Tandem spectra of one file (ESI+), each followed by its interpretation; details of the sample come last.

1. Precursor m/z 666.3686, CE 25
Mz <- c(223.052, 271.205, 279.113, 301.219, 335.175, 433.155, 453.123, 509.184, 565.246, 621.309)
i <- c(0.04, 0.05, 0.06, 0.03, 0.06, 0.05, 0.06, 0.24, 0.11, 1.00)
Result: Not annotated. Retention 5.3 min.

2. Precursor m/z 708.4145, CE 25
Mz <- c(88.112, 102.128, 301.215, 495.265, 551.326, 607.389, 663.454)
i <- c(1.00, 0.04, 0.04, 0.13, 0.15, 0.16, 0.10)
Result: No confident match or formula. Retention 5.3 min.

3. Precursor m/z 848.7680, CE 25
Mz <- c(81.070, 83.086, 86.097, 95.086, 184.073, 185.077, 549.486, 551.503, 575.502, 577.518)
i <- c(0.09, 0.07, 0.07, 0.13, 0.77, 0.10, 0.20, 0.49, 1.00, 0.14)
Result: Level 3: TG 50:2 | C53H98O6 | [M+NH4]+. Retention 5.3 min.
Peaks:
  577.518: C37H69O4+
  575.502: C37H67O4+
  551.503: C35H67O4+
  549.486: C35H65O4+
  95.086: C7H11+
  83.086: C6H11+
  81.070: C6H9+

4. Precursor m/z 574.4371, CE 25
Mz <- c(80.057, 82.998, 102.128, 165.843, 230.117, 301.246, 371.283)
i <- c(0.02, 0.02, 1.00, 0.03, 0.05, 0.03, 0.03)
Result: No confident match or formula. Retention 5.3 min.

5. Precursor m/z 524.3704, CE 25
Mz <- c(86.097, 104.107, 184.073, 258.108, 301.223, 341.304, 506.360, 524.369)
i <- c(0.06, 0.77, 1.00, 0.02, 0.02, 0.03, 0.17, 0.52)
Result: lysophosphatidylcholine; LPC 18:0; C26H54NO7P; [M+H]+. Retention 5.4 min.
Peaks:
  524.369: C26H55NO7P+ precursor
  506.360: C26H53NO6P+ (H2O lost)
  184.073: C5H15NO4P+
  104.107: C5H14NO+
  86.097: C5H12N+

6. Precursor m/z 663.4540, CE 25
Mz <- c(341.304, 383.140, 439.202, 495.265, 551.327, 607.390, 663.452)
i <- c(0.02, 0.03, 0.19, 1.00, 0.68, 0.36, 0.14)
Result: Neutral formula C42H63O4P ([M+H]+); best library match Tris(2,4-di-tert-butylphenyl)phosphate, SMILES CC(C)(C)c1ccc(OP(=O)(Oc2ccc(C(C)(C)C)cc2C(C)(C)C)Oc2ccc(C(C)(C)C)cc2C(C)(C)C)c(C(C)(C)C)c1. Retention 5.4 min.
Peaks:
  663.452: C42H64O4P+ precursor
  607.390: C38H56O4P+ (C4H8 lost)
  551.327: C34H48O4P+
  495.265: C30H40O4P+
  383.140: C22H24O4P+

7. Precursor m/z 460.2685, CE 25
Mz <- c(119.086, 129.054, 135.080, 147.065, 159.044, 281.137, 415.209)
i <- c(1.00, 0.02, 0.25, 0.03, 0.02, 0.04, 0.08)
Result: Not annotated. Retention 5.4 min.

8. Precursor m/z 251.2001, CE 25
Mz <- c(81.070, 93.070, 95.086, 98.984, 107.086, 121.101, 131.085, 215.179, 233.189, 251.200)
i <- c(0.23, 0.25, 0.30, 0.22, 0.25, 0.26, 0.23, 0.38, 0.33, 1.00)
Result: Composition C16H27O2+; not identified further. (p = 1.00). Retention 5.4 min.
Peaks:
  251.200: C16H27O2+ precursor
  215.179: C16H23+ (2 H2O lost)
  131.085: C10H11+
  121.101: C9H13+
  107.086: C8H11+
  95.086: C7H11+
  93.070: C7H9+
  81.070: C6H9+

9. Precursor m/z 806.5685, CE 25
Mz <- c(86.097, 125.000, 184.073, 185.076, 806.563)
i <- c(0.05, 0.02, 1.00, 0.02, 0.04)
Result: phosphatidylcholine; PC 38:6; C46H80NO8P; [M+H]+. Retention 5.4 min.
Peaks:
  806.563: C46H81NO8P+ precursor
  184.073: C5H15NO4P+
  86.097: C5H12N+

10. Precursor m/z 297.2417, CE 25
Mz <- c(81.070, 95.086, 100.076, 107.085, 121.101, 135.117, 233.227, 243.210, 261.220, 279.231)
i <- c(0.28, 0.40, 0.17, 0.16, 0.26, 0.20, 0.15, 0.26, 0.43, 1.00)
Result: Composition C18H33O3+; not identified further. (p = 1.00). Retention 5.4 min.
Peaks:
  279.231: C18H31O2+ (H2O lost)
  243.210: C18H27+ (3 H2O lost)
  233.227: C17H29+ (CH2O2 + H2O lost)
  135.117: C10H15+
  121.101: C9H13+
  107.085: C8H11+
  95.086: C7H11+
  81.070: C6H9+

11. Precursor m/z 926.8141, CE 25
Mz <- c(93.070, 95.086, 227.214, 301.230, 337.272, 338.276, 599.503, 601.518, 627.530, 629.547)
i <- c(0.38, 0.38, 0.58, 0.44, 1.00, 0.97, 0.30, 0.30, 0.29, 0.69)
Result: triacylglycerol; TG 56:5; C59H104O6; [M+NH4]+. Retention 5.4 min.
Peaks:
  601.518: C39H69O4+
  599.503: C39H67O4+
  95.086: C7H11+
  93.070: C7H9+

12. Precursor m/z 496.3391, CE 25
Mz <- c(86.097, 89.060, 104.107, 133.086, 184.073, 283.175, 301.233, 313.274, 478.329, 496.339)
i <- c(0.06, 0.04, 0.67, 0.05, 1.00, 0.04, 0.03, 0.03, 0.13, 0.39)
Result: [M+H]+ of LPC 16:0, C24H50NO7P (rule-based lipid annotation). Retention 5.4 min.
Peaks:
  496.339: C24H51NO7P+ precursor
  478.329: C24H49NO6P+ (H2O lost)
  184.073: C5H15NO4P+
  104.107: C5H14NO+
  86.097: C5H12N+

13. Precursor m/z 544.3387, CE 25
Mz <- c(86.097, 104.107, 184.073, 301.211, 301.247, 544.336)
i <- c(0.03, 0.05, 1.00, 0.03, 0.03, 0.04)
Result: LPC 20:4, C28H50NO7P, [M+H]+; lysophosphatidylcholine by its class-specific fragments. Retention 5.4 min.
Peaks:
  544.336: C28H51NO7P+ precursor
  184.073: C5H15NO4P+
  104.107: C5H14NO+

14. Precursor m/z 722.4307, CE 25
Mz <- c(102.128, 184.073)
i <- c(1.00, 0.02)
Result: No confident match or formula. Retention 5.4 min.

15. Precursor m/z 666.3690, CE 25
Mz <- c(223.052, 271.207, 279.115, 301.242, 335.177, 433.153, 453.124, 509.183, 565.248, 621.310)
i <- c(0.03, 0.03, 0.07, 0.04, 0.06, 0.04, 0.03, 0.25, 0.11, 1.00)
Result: Not annotated. Retention 5.4 min.

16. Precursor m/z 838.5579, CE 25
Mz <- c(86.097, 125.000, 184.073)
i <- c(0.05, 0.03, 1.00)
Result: Composition C46H81NO10P+; not identified further. (p = 0.97). Retention 5.4 min.
Peaks:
  184.073: C5H15NO4P+
  86.097: C5H12N+

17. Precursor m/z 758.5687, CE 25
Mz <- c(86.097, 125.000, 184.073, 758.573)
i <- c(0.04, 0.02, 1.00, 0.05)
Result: Level 3: PC 34:2 | C42H80NO8P | [M+H]+. Retention 5.4 min.
Peaks:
  758.573: C42H81NO8P+ precursor
  184.073: C5H15NO4P+

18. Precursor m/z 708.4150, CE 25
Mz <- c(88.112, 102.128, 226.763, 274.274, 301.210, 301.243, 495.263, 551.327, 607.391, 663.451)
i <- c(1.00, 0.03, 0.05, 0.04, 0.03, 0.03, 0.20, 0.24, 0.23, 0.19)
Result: Unknown. Retention 5.5 min.

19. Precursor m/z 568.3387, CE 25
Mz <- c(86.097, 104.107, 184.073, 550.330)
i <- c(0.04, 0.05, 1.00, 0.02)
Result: Fragments are those of a lysophosphatidylcholine. Mass fits LPC 22:6, C30H50NO7P, as [M+H]+. Retention 5.5 min.
Peaks:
  184.073: C5H15NO4P+
  104.107: C5H14NO+

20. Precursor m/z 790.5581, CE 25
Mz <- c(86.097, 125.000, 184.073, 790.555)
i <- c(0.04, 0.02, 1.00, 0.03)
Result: Likely formula C42H80NO10P ([M+H]+, ion C42H81NO10P+). Class: Glycerophospholipids. (p = 0.93). Retention 5.5 min.
Peaks:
  790.555: C42H81NO10P+ precursor
  184.073: C5H15NO4P+

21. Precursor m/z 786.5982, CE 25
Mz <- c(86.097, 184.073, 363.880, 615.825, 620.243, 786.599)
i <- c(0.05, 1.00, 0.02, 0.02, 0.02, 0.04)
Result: [M+H]+ of PC 36:2, C44H84NO8P (rule-based lipid annotation). Retention 5.5 min.
Peaks:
  786.599: C44H85NO8P+ precursor
  184.073: C5H15NO4P+
  86.097: C5H12N+

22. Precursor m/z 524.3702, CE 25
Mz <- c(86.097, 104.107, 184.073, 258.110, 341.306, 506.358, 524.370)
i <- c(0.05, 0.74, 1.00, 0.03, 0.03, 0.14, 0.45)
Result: Lipid: LPC 18:0 (C26H54NO7P, [M+H]+). Retention 5.5 min.
Peaks:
  524.370: C26H55NO7P+ precursor
  184.073: C5H15NO4P+
  104.107: C5H14NO+
  86.097: C5H12N+

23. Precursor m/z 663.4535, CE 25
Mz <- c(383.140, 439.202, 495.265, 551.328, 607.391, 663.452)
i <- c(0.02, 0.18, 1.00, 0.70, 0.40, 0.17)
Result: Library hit: Tris(2,4-di-tert-butylphenyl)phosphate; C42H63O4P; [M+H]+; c1(C(C)(C)C)ccc(OP(=O)(Oc2ccc(C(C)(C)C)cc2C(C)(C)C)Oc2ccc(C(C)(C)C)cc2C(C)(C)C)c(C(C)(C)C)c1. May be an in-source fragment of scan 18. Retention 5.5 min.
Peaks:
  663.452: C42H64O4P+ precursor
  607.391: C38H56O4P+ (C4H8 lost)
  551.328: C34H48O4P+
  495.265: C30H40O4P+
  439.202: C26H32O4P+
  383.140: C22H24O4P+

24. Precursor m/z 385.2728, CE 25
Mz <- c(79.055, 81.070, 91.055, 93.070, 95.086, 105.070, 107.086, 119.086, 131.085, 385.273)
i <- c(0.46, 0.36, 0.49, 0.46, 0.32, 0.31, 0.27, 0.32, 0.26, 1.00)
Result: Composition C25H37O3+; not identified further. (p = 1.00). Retention 5.5 min.
Peaks:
  385.273: C25H37O3+ precursor
  131.085: C10H11+
  119.086: C9H11+
  107.086: C8H11+
  105.070: C8H9+
  95.086: C7H11+
  93.070: C7H9+
  91.055: C7H7+
  81.070: C6H9+
  79.055: C6H7+

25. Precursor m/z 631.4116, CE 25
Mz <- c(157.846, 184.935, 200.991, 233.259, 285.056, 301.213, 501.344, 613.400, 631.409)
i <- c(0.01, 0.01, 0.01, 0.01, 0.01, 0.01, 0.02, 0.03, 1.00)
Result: Unknown. Retention 5.5 min.

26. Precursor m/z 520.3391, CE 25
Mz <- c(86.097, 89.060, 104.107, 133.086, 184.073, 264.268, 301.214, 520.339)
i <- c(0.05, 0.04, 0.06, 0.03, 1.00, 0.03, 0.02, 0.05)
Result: lysophosphatidylcholine; LPC 18:2; C26H50NO7P; [M+H]+. Double-bond position and branching are not determined. Retention 5.5 min.
Peaks:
  520.339: C26H51NO7P+ precursor
  184.073: C5H15NO4P+
  104.107: C5H14NO+
  86.097: C5H12N+

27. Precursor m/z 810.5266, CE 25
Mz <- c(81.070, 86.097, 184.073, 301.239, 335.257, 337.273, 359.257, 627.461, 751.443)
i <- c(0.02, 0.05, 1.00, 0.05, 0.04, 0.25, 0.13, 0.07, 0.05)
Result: Likely formula C44H76NO10P ([M+H]+, ion C44H77NO10P+). (p = 0.97). Retention 5.5 min.
Peaks:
  337.273: C21H37O3+
  301.239: C17H33O4+
  184.073: C5H15NO4P+
  86.097: C5H12N+

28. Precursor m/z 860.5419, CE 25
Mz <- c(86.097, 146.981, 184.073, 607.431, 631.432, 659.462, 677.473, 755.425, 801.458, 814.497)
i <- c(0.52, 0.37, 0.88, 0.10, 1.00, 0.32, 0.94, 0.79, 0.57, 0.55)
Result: Composition C46H80NNaO10P+; not identified further. Class: Glycerophospholipids. This ion alone may not settle the call. (p = 0.93). Retention 5.5 min.
Peaks:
  814.497: C44H74NNaO9P+ (C2H6O lost)
  607.431: C30H65NaO8P+
  146.981: C2H5NaO4P+
  86.097: C5H12N+

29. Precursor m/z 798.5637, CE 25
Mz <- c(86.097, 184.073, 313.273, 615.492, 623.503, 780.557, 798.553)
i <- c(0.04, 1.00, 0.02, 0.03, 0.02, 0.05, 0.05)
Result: [M+H]+ of PC 36:4;O, C44H80NO9P. (p = 0.97). Retention 5.5 min.
Peaks:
  780.557: C44H79NO8P+ (H2O lost)
  184.073: C5H15NO4P+
  86.097: C5H12N+

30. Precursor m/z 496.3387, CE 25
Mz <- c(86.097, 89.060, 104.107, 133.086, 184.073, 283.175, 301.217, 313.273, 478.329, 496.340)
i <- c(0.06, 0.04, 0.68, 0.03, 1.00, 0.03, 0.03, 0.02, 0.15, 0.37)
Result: Fragments are those of a lysophosphatidylcholine. Mass fits LPC 16:0, C24H50NO7P, as [M+H]+. Retention 5.5 min.
Peaks:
  496.340: C24H51NO7P+ precursor
  478.329: C24H49NO6P+ (H2O lost)
  184.073: C5H15NO4P+
  104.107: C5H14NO+
  86.097: C5H12N+

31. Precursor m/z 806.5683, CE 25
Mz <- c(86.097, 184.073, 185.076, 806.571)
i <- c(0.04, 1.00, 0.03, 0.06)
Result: [M+H]+ of PC 38:6, C46H80NO8P (rule-based lipid annotation). Only the total of carbons and double bonds is known. Retention 5.5 min.
Peaks:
  806.571: C46H81NO8P+ precursor
  184.073: C5H15NO4P+
  86.097: C5H12N+

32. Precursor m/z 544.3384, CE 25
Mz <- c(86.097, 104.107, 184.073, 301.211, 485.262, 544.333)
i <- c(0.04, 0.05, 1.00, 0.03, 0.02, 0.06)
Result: Lipid: LPC 20:4 (C28H50NO7P, [M+H]+). Retention 5.5 min.
Peaks:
  184.073: C5H15NO4P+
  104.107: C5H14NO+

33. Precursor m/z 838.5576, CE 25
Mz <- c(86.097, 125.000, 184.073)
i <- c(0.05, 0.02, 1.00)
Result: Composition C46H81NO10P+; not identified further. Class: Glycerophospholipids. (p = 0.97). Retention 5.6 min.
Peaks:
  184.073: C5H15NO4P+
  86.097: C5H12N+

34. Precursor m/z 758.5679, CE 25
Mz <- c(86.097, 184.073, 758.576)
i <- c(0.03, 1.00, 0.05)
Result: Fragments are those of a phosphatidylcholine. Mass fits PC 34:2, C42H80NO8P, as [M+H]+. Retention 5.6 min.
Peaks:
  758.576: C42H81NO8P+ precursor
  184.073: C5H15NO4P+

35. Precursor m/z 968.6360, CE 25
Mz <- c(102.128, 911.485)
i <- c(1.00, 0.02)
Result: Unknown. Retention 5.6 min.

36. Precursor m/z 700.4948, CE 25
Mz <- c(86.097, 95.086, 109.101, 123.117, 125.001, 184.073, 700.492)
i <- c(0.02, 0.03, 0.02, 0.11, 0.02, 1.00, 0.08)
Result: No annotation. Retention 5.6 min.

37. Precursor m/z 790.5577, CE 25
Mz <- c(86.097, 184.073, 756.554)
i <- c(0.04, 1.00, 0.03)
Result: Likely formula C42H80NO10P ([M+H]+, ion C42H81NO10P+). Class: Glycerophospholipids. (p = 0.94). Retention 5.6 min.
Peaks:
  184.073: C5H15NO4P+
  86.097: C5H12N+

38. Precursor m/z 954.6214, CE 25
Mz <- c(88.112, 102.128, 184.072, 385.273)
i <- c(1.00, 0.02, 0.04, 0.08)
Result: Unassigned. Retention 5.6 min.

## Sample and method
Source: Mus musculus
MS platform: Thermo Q Exactive Plus Orbitrap
Study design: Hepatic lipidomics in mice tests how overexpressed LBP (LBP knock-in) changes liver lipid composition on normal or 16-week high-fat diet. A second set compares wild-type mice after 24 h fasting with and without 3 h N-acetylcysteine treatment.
Treatment: 24 h fasting then N-acetylcysteine
Genotype: wild type
Material: liver
Time: 3 h NAC
Method: positive mode, reversed phase C18
Study: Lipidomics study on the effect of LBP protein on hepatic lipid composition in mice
